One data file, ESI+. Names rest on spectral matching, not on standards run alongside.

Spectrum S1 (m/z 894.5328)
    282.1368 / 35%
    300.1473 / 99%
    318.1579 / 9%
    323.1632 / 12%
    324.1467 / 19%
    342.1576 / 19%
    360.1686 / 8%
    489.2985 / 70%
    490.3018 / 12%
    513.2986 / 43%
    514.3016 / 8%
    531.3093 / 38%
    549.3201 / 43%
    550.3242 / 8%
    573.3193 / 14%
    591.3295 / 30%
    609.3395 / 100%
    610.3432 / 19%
Unknown. RT 301 s.

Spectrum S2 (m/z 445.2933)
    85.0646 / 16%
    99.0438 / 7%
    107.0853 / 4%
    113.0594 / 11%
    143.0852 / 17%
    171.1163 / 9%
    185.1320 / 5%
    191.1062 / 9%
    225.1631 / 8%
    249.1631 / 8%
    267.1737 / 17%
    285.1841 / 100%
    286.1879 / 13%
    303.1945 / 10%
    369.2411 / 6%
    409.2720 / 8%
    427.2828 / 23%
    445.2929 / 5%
The ion is C27H41O5+. Likely class: Steroids and steroid derivatives. (p = 1.00). RT 301 s.
Annotated peaks: 445.2929 precursor | 427.2828 C27H39O4+ (loss of H2O) | 409.2720 C27H37O3+ (loss of 2 H2O) | 369.2411 C24H33O3+ (loss of C3H8O2) | 303.1945 C19H27O3+ (loss of C8H14O2) | 285.1841 C19H25O2+ (loss of C8H16O3) | 267.1737 C19H23O+ (loss of C8H18O4) | 225.1631 C17H21+ | 191.1062 C12H15O2+ | 185.1320 C14H17+ | 171.1163 C13H15+ | 143.0852 C11H11+ | 113.0594 C6H9O2+ | 107.0853 C8H11+ | 99.0438 C5H7O2+ | 85.0646 C5H9O+

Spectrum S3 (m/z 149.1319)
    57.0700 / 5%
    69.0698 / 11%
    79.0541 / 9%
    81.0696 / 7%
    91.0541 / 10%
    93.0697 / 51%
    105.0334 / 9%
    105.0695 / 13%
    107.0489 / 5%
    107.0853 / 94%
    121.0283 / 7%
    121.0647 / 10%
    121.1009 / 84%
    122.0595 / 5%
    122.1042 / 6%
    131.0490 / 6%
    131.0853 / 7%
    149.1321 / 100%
The ion is C11H17+. (p = 1.00). RT 301 s.
Annotated peaks: 149.1321 precursor | 107.0853 C8H11+ (loss of C3H6) | 105.0695 C8H9+ (loss of C3H8) | 93.0697 C7H9+ (loss of C4H8) | 91.0541 C7H7+ (loss of C4H10) | 81.0696 C6H9+ (loss of C5H8) | 79.0541 C6H7+ (loss of C5H10) | 69.0698 C5H9+ (loss of C6H8) | 57.0700 C4H9+ (loss of C7H8)

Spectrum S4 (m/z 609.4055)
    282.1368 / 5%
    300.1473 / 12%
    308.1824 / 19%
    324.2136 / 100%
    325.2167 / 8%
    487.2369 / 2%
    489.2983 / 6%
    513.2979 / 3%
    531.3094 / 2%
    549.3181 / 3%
Unassigned. RT 302 s.

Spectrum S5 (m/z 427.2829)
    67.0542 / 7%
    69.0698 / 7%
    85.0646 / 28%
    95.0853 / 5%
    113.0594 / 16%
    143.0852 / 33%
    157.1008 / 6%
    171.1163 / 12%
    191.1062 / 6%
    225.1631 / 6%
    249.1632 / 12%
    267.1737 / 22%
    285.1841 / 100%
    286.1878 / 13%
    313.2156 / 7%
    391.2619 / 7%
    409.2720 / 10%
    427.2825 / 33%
The ion is C27H39O4+. (p = 1.00) May be an in-source fragment of S2. RT 302 s.
Annotated peaks: 427.2825 precursor | 409.2720 C27H37O3+ (loss of H2O) | 391.2619 C27H35O2+ (loss of 2 H2O) | 313.2156 C21H29O2+ (loss of C6H10O2) | 285.1841 C19H25O2+ (loss of C8H14O2) | 267.1737 C19H23O+ (loss of C8H16O3) | 249.1632 C19H21+ (loss of C8H18O4) | 225.1631 C17H21+ | 191.1062 C12H15O2+ | 171.1163 C13H15+ | 157.1008 C12H13+ | 143.0852 C11H11+ | 113.0594 C6H9O2+ | 95.0853 C7H11+ | 85.0646 C5H9O+ | 69.0698 C5H9+ | 67.0542 C5H7+

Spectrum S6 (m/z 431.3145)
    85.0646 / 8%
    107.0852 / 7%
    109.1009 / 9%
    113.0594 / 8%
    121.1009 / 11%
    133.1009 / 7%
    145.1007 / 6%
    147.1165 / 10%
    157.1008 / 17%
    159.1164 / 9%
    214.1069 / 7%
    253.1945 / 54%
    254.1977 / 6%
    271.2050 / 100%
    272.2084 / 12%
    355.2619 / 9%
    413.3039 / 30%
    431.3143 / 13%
The ion is C27H43O4+. Likely class: Steroids and steroid derivatives. (p = 1.00). RT 306 s.
Annotated peaks: 431.3143 precursor | 413.3039 C27H41O3+ (loss of H2O) | 355.2619 C24H35O2+ (loss of C3H8O2) | 271.2050 C19H27O+ (loss of C8H16O3) | 253.1945 C19H25+ (loss of C8H18O4) | 159.1164 C12H15+ | 157.1008 C12H13+ | 147.1165 C11H15+ | 145.1007 C11H13+ | 133.1009 C10H13+ | 113.0594 C6H9O2+ | 109.1009 C8H13+ | 107.0852 C8H11+ | 85.0646 C5H9O+

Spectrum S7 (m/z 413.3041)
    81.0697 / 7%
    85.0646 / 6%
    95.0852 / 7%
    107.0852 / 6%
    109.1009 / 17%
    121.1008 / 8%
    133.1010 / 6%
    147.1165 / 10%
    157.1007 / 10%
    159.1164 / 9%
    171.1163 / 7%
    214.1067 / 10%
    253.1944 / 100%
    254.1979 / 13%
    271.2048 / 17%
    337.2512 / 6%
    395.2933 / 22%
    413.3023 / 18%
The ion is C27H41O3+. Likely class: Steroids and steroid derivatives. (p = 0.99). RT 307 s.
Annotated peaks: 413.3023 precursor | 395.2933 C27H39O2+ (loss of H2O) | 337.2512 C24H33O+ (loss of C3H8O2) | 271.2048 C19H27O+ (loss of C8H14O2) | 253.1944 C19H25+ (loss of C8H16O3) | 171.1163 C13H15+ | 159.1164 C12H15+ | 157.1007 C12H13+ | 147.1165 C11H15+ | 133.1010 C10H13+ | 109.1009 C8H13+ | 107.0852 C8H11+ | 95.0852 C7H11+ | 85.0646 C5H9O+ | 81.0697 C6H9+

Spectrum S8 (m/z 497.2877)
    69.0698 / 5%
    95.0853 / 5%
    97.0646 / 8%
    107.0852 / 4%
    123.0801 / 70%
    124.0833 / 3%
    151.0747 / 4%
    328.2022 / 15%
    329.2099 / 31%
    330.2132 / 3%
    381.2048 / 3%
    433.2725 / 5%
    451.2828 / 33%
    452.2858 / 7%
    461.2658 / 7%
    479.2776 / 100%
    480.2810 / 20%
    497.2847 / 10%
The ion is C30H41O6+. (p = 1.00). RT 308 s.
Annotated peaks: 497.2847 precursor | 479.2776 C30H39O5+ (loss of H2O) | 461.2658 C30H37O4+ (loss of 2 H2O) | 451.2828 C29H39O4+ (loss of CH2O2) | 433.2725 C29H37O3+ (loss of CH2O2 + H2O) | 329.2099 C21H29O3+ (loss of C9H12O3) | 328.2022 C21H28O3+• | 123.0801 C8H11O+ | 97.0646 C6H9O+ | 95.0853 C7H11+ | 69.0698 C5H9+

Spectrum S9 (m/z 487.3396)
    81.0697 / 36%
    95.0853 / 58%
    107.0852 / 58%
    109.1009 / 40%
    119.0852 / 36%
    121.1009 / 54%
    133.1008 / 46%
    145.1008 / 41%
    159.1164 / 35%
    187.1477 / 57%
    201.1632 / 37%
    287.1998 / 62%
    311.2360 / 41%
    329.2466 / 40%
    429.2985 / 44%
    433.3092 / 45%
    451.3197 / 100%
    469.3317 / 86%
The ion is C30H47O5+. (p = 1.00). RT 309 s.
Annotated peaks: 469.3317 C30H45O4+ (loss of H2O) | 451.3197 C30H43O3+ (loss of 2 H2O) | 433.3092 C30H41O2+ (loss of 3 H2O) | 429.2985 C27H41O4+ (loss of C3H6O) | 329.2466 C22H33O2+ (loss of C8H14O3) | 311.2360 C22H31O+ (loss of C8H16O4) | 287.1998 C19H27O2+ | 201.1632 C15H21+ | 187.1477 C14H19+ | 159.1164 C12H15+ | 145.1008 C11H13+ | 133.1008 C10H13+ | 119.0852 C9H11+ | 109.1009 C8H13+ | 107.0852 C8H11+ | 95.0853 C7H11+ | 81.0697 C6H9+

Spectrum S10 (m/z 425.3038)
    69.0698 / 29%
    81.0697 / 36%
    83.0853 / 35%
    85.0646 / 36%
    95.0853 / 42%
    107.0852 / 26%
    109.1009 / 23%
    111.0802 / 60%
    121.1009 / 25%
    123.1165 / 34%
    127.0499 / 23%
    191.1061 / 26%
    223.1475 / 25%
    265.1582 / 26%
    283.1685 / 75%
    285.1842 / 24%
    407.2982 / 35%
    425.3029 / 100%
The ion is C28H41O3+. (p = 0.99). RT 309 s.
Annotated peaks: 425.3029 precursor | 285.1842 C19H25O2+ (loss of C9H16O) | 283.1685 C19H23O2+ (loss of C9H18O) | 265.1582 C19H21O+ (loss of C9H20O2) | 223.1475 C17H19+ | 191.1061 C12H15O2+ | 111.0802 C7H11O+ | 109.1009 C8H13+ | 107.0852 C8H11+ | 95.0853 C7H11+ | 85.0646 C5H9O+ | 83.0853 C6H11+ | 81.0697 C6H9+ | 69.0698 C5H9+

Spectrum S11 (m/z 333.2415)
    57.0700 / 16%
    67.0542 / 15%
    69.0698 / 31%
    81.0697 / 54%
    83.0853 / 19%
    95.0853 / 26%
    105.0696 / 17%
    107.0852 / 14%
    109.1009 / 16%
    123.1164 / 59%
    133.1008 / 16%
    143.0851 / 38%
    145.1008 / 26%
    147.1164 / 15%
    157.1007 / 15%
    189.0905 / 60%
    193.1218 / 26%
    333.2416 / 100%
The ion is C21H33O3+. (p = 1.00). RT 309 s.
Annotated peaks: 333.2416 precursor | 193.1218 C12H17O2+ (loss of C9H16O) | 189.0905 C12H13O2+ (loss of C9H20O) | 157.1007 C12H13+ (loss of C9H20O3) | 147.1164 C11H15+ (loss of C10H18O3) | 145.1008 C11H13+ (loss of C10H20O3) | 143.0851 C11H11+ (loss of C10H22O3) | 133.1008 C10H13+ | 109.1009 C8H13+ | 107.0852 C8H11+ | 105.0696 C8H9+ | 95.0853 C7H11+ | 83.0853 C6H11+ | 81.0697 C6H9+ | 69.0698 C5H9+ | 67.0542 C5H7+ | 57.0700 C4H9+

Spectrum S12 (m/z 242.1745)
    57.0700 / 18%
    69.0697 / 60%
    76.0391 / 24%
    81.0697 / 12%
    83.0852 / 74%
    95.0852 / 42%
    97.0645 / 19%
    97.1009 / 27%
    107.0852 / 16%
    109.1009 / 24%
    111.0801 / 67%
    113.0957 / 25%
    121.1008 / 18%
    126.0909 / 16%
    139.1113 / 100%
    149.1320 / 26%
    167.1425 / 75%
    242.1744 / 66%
Likely formula C13H23NO3 ([M+H]+, ion C13H24NO3+). (p = 0.84). RT 310 s.
Annotated peaks: 242.1744 precursor | 167.1425 C11H19O+ (loss of C2H5NO2) | 149.1320 C11H17+ (loss of C2H7NO3) | 139.1113 C9H15O+ (loss of C4H9NO2) | 126.0909 C7H12NO+ (loss of C6H12O2) | 113.0957 C7H13O+ (loss of C6H11NO2) | 111.0801 C7H11O+ (loss of C6H13NO2) | 109.1009 C8H13+ (loss of C5H11NO3) | 107.0852 C8H11+ (loss of C5H13NO3) | 97.1009 C7H13+ (loss of C6H11NO3) | 97.0645 C6H9O+ (loss of C7H15NO2) | 95.0852 C7H11+ (loss of C6H13NO3) | 83.0852 C6H11+ (loss of C7H13NO3) | 81.0697 C6H9+ (loss of C7H15NO3) | 76.0391 C2H6NO2+ (loss of C11H18O) | 69.0697 C5H9+ (loss of C8H15NO3) | 57.0700 C4H9+ (loss of C9H15NO3)

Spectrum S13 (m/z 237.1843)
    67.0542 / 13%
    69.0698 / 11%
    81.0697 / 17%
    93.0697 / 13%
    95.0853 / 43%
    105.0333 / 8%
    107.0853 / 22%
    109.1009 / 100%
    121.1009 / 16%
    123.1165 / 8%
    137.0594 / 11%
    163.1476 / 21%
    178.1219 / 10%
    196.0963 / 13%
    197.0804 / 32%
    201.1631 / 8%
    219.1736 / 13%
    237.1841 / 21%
The ion is C15H25O2+. (p = 1.00). RT 310 s.
Annotated peaks: 237.1841 precursor | 219.1736 C15H23O+ (loss of H2O) | 201.1631 C15H21+ (loss of 2 H2O) | 163.1476 C12H19+ (loss of C3H6O2) | 137.0594 C8H9O2+ (loss of C7H16) | 109.1009 C8H13+ (loss of C7H12O2) | 107.0853 C8H11+ (loss of C7H14O2) | 105.0333 C7H5O+ (loss of C8H20O) | 95.0853 C7H11+ (loss of C8H14O2) | 93.0697 C7H9+ (loss of C8H16O2) | 81.0697 C6H9+ (loss of C9H16O2) | 69.0698 C5H9+ (loss of C10H16O2) | 67.0542 C5H7+ (loss of C10H18O2)

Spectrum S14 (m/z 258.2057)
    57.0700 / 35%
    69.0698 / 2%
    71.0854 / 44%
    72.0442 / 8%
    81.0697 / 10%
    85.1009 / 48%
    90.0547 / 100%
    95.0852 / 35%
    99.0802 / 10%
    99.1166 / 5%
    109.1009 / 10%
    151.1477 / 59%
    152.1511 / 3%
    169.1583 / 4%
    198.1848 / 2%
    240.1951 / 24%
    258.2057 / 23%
Likely formula C14H27NO3 ([M+H]+, ion C14H28NO3+). (p = 0.80). RT 310 s.
Annotated peaks: 258.2057 precursor | 240.1951 C14H26NO2+ (loss of H2O) | 151.1477 C11H19+ (loss of C3H9NO3) | 109.1009 C8H13+ (loss of C6H15NO3) | 99.1166 C7H15+ (loss of C7H13NO3) | 99.0802 C6H11O+ (loss of C8H17NO2) | 95.0852 C7H11+ (loss of C7H17NO3) | 90.0547 C3H8NO2+ (loss of C11H20O) | 85.1009 C6H13+ (loss of C8H15NO3) | 81.0697 C6H9+ (loss of C8H19NO3) | 72.0442 C3H6NO+ (loss of C11H22O2) | 71.0854 C5H11+ (loss of C9H17NO3) | 57.0700 C4H9+

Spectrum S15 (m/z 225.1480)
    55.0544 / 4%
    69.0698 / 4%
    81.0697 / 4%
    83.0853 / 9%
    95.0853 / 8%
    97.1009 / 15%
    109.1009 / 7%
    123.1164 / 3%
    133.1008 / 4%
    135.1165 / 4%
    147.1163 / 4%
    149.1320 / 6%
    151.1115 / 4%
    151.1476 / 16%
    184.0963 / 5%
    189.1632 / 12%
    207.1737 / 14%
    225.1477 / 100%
The ion is C13H21O3+. (p = 1.00). RT 310 s.
Annotated peaks: 225.1477 precursor | 151.1476 C11H19+ (loss of C2H2O3) | 151.1115 C10H15O+ (loss of C3H6O2) | 149.1320 C11H17+ (loss of C2H4O3) | 147.1163 C11H15+ (loss of C2H6O3) | 135.1165 C10H15+ (loss of C3H6O3) | 133.1008 C10H13+ (loss of C3H8O3) | 109.1009 C8H13+ (loss of C5H8O3) | 97.1009 C7H13+ (loss of C6H8O3) | 95.0853 C7H11+ (loss of C6H10O3) | 83.0853 C6H11+ (loss of C7H10O3) | 81.0697 C6H9+ (loss of C7H12O3) | 69.0698 C5H9+ (loss of C8H12O3) | 55.0544 C4H7+ (loss of C9H14O3)

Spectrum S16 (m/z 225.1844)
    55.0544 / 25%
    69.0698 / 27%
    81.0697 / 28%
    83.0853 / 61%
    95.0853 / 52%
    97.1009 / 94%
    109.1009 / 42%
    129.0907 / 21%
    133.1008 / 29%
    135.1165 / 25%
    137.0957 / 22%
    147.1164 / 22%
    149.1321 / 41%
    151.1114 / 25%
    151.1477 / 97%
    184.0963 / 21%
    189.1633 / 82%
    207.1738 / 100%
The ion is C14H25O2+. (p = 1.00). RT 311 s.
Annotated peaks: 207.1738 C14H23O+ (loss of H2O) | 189.1633 C14H21+ (loss of 2 H2O) | 151.1477 C11H19+ (loss of C3H6O2) | 151.1114 C10H15O+ (loss of C4H10O) | 149.1321 C11H17+ (loss of C3H8O2) | 147.1164 C11H15+ (loss of C3H10O2) | 137.0957 C9H13O+ (loss of C5H12O) | 135.1165 C10H15+ (loss of C4H10O2) | 129.0907 C7H13O2+ (loss of C7H12) | 109.1009 C8H13+ (loss of C6H12O2) | 97.1009 C7H13+ (loss of C7H12O2) | 95.0853 C7H11+ (loss of C7H14O2) | 83.0853 C6H11+ (loss of C8H14O2) | 81.0697 C6H9+ (loss of C8H16O2) | 69.0698 C5H9+ (loss of C9H16O2) | 55.0544 C4H7+ (loss of C10H18O2)

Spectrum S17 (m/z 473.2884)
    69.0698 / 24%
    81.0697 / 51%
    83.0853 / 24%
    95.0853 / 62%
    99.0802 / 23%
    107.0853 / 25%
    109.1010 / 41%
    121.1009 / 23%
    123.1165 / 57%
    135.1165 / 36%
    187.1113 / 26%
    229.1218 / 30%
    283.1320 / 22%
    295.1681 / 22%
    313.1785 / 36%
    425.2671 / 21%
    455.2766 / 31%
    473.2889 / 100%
The ion is C28H41O6+. (p = 0.99). RT 311 s.
Annotated peaks: 473.2889 precursor | 455.2766 C28H39O5+ (loss of H2O) | 425.2671 C27H37O4+ (loss of CH4O2) | 313.1785 C20H25O3+ (loss of C8H16O3) | 295.1681 C20H23O2+ (loss of C8H18O4) | 283.1320 C18H19O3+ (loss of C10H22O3) | 229.1218 C15H17O2+ | 187.1113 C13H15O+ | 135.1165 C10H15+ | 109.1010 C8H13+ | 107.0853 C8H11+ | 99.0802 C6H11O+ | 95.0853 C7H11+ | 83.0853 C6H11+ | 81.0697 C6H9+ | 69.0698 C5H9+

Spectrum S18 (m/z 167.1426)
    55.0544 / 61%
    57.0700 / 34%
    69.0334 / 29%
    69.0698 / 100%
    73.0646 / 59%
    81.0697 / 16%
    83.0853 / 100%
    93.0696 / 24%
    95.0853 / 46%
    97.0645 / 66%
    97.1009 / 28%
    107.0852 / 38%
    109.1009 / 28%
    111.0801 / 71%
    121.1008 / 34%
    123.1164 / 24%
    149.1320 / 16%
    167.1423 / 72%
The ion is C11H19O+. May be an in-source fragment. (p = 1.00) Possibly an in-source product of S12. RT 311 s.
Annotated peaks: 167.1423 precursor | 149.1320 C11H17+ (loss of H2O) | 111.0801 C7H11O+ (loss of C4H8) | 109.1009 C8H13+ (loss of C3H6O) | 107.0852 C8H11+ (loss of C3H8O) | 97.1009 C7H13+ (loss of C4H6O) | 97.0645 C6H9O+ (loss of C5H10) | 95.0853 C7H11+ (loss of C4H8O) | 93.0696 C7H9+ (loss of C4H10O) | 83.0853 C6H11+ (loss of C5H8O) | 81.0697 C6H9+ (loss of C5H10O) | 73.0646 C4H9O+ (loss of C7H10) | 69.0698 C5H9+ (loss of C6H10O) | 69.0334 C4H5O+ (loss of C7H14) | 57.0700 C4H9+ (loss of C7H10O) | 55.0544 C4H7+ (loss of C7H12O)

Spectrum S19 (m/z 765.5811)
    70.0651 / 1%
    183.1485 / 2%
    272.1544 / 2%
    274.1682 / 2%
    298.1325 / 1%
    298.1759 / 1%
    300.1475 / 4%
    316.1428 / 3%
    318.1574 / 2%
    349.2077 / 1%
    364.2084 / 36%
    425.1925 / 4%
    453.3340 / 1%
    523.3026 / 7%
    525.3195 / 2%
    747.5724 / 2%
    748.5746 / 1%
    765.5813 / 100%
Not annotated. RT 313 s.

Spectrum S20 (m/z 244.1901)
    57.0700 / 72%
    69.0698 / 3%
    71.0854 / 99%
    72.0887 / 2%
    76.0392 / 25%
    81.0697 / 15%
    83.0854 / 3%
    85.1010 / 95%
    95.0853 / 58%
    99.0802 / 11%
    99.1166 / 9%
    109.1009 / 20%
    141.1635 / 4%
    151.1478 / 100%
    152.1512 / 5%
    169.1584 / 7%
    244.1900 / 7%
The ion is C13H26NO3+. Likely class: Carboxylic acids and derivatives. (p = 1.00). RT 313 s.
Annotated peaks: 244.1900 precursor | 169.1584 C11H21O+ (loss of C2H5NO2) | 151.1478 C11H19+ (loss of C2H7NO3) | 141.1635 C10H21+ (loss of C3H5NO3) | 109.1009 C8H13+ (loss of C5H13NO3) | 99.1166 C7H15+ (loss of C6H11NO3) | 99.0802 C6H11O+ (loss of C7H15NO2) | 95.0853 C7H11+ (loss of C6H15NO3) | 85.1010 C6H13+ (loss of C7H13NO3) | 81.0697 C6H9+ (loss of C7H17NO3) | 76.0392 C2H6NO2+ (loss of C11H20O) | 71.0854 C5H11+ (loss of C8H15NO3) | 57.0700 C4H9+ (loss of C9H17NO3)

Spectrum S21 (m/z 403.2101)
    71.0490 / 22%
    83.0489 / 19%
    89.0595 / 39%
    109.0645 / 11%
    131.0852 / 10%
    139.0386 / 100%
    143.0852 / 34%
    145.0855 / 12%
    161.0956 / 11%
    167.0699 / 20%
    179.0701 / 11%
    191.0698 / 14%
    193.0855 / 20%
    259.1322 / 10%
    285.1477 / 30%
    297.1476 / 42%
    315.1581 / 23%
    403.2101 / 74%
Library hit: Citreoviridin; C23H30O6; [M+H]+; COc1cc(=O)oc(C=CC=CC=CC(C)=CC2(C)OC(C)C(C)(O)C2O)c1C. The spectrum does not separate it from Citreoviridin 1b (COc1cc(C=CC=CC=CC(C)=CC2(C)OC(C)C(C)(O)C2O)oc(=O)c1C). (Organoheterocyclic compounds / Pyrans). RT 313 s.
Annotated peaks: 403.2101 precursor | 315.1581 C19H23O4+ (loss of C4H8O2) | 297.1476 C19H21O3+ (loss of C4H10O3) | 285.1477 C18H21O3+ (loss of C5H10O3) | 259.1322 C16H19O3+ (loss of C7H12O3) | 193.0855 C11H13O3+ | 191.0698 C11H11O3+ | 179.0701 C10H11O3+ | 167.0699 C9H11O3+ | 161.0956 C11H13O+ | 145.0855 C7H13O3+ | 143.0852 C11H11+ | 139.0386 C7H7O3+ | 131.0852 C10H11+ | 109.0645 C7H9O+ | 83.0489 C5H7O+ | 71.0490 C4H7O+

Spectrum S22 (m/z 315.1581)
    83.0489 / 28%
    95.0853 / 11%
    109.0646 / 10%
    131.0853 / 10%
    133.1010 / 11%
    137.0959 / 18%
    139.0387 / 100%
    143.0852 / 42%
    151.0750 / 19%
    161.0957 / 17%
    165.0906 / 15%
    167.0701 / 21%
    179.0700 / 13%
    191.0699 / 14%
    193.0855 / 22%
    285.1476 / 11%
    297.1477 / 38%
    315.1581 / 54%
The ion is C19H23O4+. (p = 0.99) Possibly an in-source product of S21. RT 314 s.
Annotated peaks: 315.1581 precursor | 297.1477 C19H21O3+ (loss of H2O) | 285.1476 C18H21O3+ (loss of CH2O) | 193.0855 C11H13O3+ (loss of C8H10O) | 191.0699 C11H11O3+ (loss of C8H12O) | 179.0700 C10H11O3+ (loss of C9H12O) | 167.0701 C9H11O3+ (loss of C10H12O) | 165.0906 C10H13O2+ (loss of C9H10O2) | 161.0957 C11H13O+ (loss of C8H10O3) | 151.0750 C9H11O2+ (loss of C10H12O2) | 143.0852 C11H11+ (loss of C8H12O4) | 139.0387 C7H7O3+ (loss of C12H16O) | 137.0959 C9H13O+ (loss of C10H10O3) | 133.1010 C10H13+ (loss of C9H10O4) | 131.0853 C10H11+ (loss of C9H12O4) | 109.0646 C7H9O+ | 95.0853 C7H11+ | 83.0489 C5H7O+

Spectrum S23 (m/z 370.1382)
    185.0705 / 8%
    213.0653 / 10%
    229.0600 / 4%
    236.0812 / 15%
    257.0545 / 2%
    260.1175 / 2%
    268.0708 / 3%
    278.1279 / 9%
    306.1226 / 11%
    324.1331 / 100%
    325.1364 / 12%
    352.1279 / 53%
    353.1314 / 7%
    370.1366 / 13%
Likely formula C19H19N3O5 ([M+H]+, ion C19H20N3O5+). (p = 1.00). RT 315 s.
Annotated peaks: 370.1366 precursor | 352.1279 C19H18N3O4+ (loss of H2O) | 324.1331 C18H18N3O3+ (loss of CH2O2) | 306.1226 C18H16N3O2+ (loss of CH2O2 + H2O) | 278.1279 C17H16N3O+ (loss of C2H4O4) | 236.0812 C14H10N3O+ (loss of C5H10O4) | 229.0600 C12H9N2O3+ (loss of C7H11NO2) | 213.0653 C12H9N2O2+ (loss of C7H11NO3) | 185.0705 C11H9N2O+ (loss of C8H11NO4)

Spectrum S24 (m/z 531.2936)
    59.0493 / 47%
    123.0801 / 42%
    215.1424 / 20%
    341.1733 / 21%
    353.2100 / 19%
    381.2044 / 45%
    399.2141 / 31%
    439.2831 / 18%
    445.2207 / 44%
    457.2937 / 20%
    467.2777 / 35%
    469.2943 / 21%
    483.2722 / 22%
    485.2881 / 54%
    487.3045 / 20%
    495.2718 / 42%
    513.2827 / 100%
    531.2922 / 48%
The ion is C30H43O8+. (p = 0.98). RT 315 s.
Annotated peaks: 531.2922 precursor | 513.2827 C30H41O7+ (loss of H2O) | 495.2718 C30H39O6+ (loss of 2 H2O) | 487.3045 C29H43O6+ (loss of CO2) | 485.2881 C29H41O6+ (loss of CH2O2) | 483.2722 C29H39O6+ (loss of CH4O2) | 469.2943 C29H41O5+ (loss of CH2O3) | 467.2777 C29H39O5+ (loss of CH2O2 + H2O) | 457.2937 C28H41O5+ (loss of C2H2O3) | 445.2207 C25H33O7+ (loss of C5H10O) | 439.2831 C28H39O4+ (loss of C2H4O4) | 399.2141 C24H31O5+ (loss of C6H12O3) | 381.2044 C24H29O4+ (loss of C6H14O4) | 353.2100 C23H29O3+ (loss of C7H14O5) | 341.1733 C21H25O4+ (loss of C9H18O4) | 215.1424 C15H19O+ | 123.0801 C8H11O+ | 59.0493 C3H7O+

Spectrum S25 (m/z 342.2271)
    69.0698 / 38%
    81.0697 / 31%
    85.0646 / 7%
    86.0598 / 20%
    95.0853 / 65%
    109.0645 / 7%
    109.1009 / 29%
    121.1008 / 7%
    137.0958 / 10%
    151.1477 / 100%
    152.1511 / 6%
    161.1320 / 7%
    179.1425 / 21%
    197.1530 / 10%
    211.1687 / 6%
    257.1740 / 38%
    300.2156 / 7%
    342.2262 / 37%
The ion is C18H32NO5+. (p = 0.93). RT 316 s.
Annotated peaks: 342.2262 precursor | 300.2156 C16H30NO4+ (loss of C2H2O) | 257.1740 C14H25O4+ (loss of C4H7NO) | 211.1687 C13H23O2+ (loss of C5H9NO3) | 197.1530 C12H21O2+ (loss of C6H11NO3) | 179.1425 C12H19O+ (loss of C6H13NO4) | 161.1320 C12H17+ (loss of C6H15NO5) | 151.1477 C11H19+ (loss of C7H13NO5) | 137.0958 C9H13O+ | 109.1009 C8H13+ | 109.0645 C7H9O+ | 95.0853 C7H11+ | 86.0598 C4H8NO+ | 85.0646 C5H9O+ | 81.0697 C6H9+ | 69.0698 C5H9+

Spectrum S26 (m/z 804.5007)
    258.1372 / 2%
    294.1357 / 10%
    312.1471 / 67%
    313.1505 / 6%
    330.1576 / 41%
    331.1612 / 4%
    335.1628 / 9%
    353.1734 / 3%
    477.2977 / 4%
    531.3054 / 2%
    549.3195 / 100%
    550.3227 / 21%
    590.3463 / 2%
No annotation. RT 317 s.

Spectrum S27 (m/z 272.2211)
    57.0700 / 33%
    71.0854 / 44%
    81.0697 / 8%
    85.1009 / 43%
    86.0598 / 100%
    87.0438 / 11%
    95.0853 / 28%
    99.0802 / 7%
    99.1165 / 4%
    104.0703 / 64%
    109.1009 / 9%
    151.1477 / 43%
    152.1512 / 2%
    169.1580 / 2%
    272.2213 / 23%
The ion is C15H30NO3+. Likely class: Carboxylic acids and derivatives. (p = 1.00). RT 318 s.
Annotated peaks: 272.2213 precursor | 151.1477 C11H19+ (loss of C4H11NO3) | 109.1009 C8H13+ (loss of C7H17NO3) | 104.0703 C4H10NO2+ (loss of C11H20O) | 99.0802 C6H11O+ (loss of C9H19NO2) | 95.0853 C7H11+ (loss of C8H19NO3) | 87.0438 C4H7O2+ (loss of C11H23NO) | 86.0598 C4H8NO+ (loss of C11H22O2) | 85.1009 C6H13+ (loss of C9H17NO3) | 81.0697 C6H9+ (loss of C9H21NO3) | 71.0854 C5H11+ | 57.0700 C4H9+

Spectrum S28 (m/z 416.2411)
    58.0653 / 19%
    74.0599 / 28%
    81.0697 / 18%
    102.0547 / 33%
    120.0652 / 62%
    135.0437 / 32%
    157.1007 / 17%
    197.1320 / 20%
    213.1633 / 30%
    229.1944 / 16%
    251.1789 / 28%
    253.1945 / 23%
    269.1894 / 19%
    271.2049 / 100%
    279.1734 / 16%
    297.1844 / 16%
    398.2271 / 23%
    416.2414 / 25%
The ion is C24H34NO5+. (p = 0.99). RT 319 s.
Annotated peaks: 416.2414 precursor | 297.1844 C20H25O2+ (loss of C4H9NO3) | 279.1734 C20H23O+ (loss of C4H11NO4) | 271.2049 C19H27O+ (loss of C5H7NO4) | 269.1894 C19H25O+ (loss of C5H9NO4) | 253.1945 C19H25+ (loss of C5H9NO5) | 251.1789 C19H23+ (loss of C5H11NO5) | 229.1944 C17H25+ (loss of C7H9NO5) | 213.1633 C16H21+ | 197.1320 C15H17+ | 157.1007 C12H13+ | 135.0437 C8H7O2+ | 120.0652 C4H10NO3+ | 102.0547 C4H8NO2+ | 81.0697 C6H9+ | 74.0599 C3H8NO+ | 58.0653 C3H8N+

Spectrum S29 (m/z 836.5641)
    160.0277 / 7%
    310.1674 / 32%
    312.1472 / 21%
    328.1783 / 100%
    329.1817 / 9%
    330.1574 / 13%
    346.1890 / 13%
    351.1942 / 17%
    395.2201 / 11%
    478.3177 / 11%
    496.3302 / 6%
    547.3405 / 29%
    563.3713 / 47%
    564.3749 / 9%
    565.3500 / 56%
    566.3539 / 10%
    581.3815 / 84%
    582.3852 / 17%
No confident match or formula. RT 320 s.

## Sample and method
Sample origin: Alternaria
Instrument: Q Exactive
Run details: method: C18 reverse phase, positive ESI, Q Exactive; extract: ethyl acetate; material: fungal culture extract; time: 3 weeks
Study: Chemical and Genetic Fungal Diversity
Accession: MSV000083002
